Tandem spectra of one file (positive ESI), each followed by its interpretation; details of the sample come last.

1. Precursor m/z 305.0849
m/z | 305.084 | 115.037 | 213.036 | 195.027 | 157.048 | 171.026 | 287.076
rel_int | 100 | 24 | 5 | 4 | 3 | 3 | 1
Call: Assigned ions: 171.026 C5H8NaO5+, 157.048 C5H10NaO4+, 115.037 C3H8NaO3+. Ion C10H18NaO9+, likely [M+Na]+ of C10H18O9; structure open. Confidence 0.96. Collision energy 4.

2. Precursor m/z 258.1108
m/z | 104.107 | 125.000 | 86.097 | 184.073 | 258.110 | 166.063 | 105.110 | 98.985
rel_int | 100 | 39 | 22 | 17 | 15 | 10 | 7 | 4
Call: C8H20NO6P, seen as [M+H]+. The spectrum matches Glycero-3-phosphocholine, C[N+](C)(C)CCOP(=O)([O-])OCC(O)CO (MSI level 2). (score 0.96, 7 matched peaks). Collision energy 4.

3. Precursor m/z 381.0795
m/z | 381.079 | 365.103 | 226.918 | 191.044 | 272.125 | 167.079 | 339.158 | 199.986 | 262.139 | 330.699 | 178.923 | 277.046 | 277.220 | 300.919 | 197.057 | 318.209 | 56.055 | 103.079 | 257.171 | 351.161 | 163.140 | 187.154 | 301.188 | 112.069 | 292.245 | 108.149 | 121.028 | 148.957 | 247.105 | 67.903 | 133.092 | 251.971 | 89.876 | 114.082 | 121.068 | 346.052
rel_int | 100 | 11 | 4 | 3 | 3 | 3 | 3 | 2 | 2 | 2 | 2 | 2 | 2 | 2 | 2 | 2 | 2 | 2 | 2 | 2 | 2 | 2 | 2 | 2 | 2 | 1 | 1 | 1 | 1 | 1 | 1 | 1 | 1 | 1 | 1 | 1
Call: No confident match or formula. Collision energy 4.

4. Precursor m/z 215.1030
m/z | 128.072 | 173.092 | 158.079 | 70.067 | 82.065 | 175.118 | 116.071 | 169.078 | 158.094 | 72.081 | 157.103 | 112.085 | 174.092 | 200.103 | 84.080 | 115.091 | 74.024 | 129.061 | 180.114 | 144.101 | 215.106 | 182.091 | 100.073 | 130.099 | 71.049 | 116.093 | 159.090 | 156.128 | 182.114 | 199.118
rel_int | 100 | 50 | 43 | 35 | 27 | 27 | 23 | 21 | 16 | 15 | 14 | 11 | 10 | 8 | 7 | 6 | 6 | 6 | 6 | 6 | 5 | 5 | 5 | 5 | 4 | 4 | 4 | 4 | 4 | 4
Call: Peaks explained: 173.092 C7H13N2O3+, 128.072 C6H10NO2+, 116.071 C5H10NO2+, 84.080 C5H10N+, 82.065 C5H8N+, 72.081 C4H10N+. Composition C9H15N2O4+; not identified further. Confidence 0.94. Collision energy 4.
Candidates for C9H16N2O5 [M+H-H2O]+, with the chance of each: N-acetyl-LL-2,6-diaminopimelic acid, CC(=O)NC(CCCC(N)C(=O)O)C(=O)O: 15%; other: 85%

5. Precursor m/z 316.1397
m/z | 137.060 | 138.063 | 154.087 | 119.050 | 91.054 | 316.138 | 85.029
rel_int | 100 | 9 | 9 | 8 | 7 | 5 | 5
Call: Assigned ions: 154.087 C8H12NO2+, 137.060 C8H9O2+. Composition C14H22NO7+; not identified further. Likely class: Organooxygen compounds. Confidence 1.00. Collision energy 4.
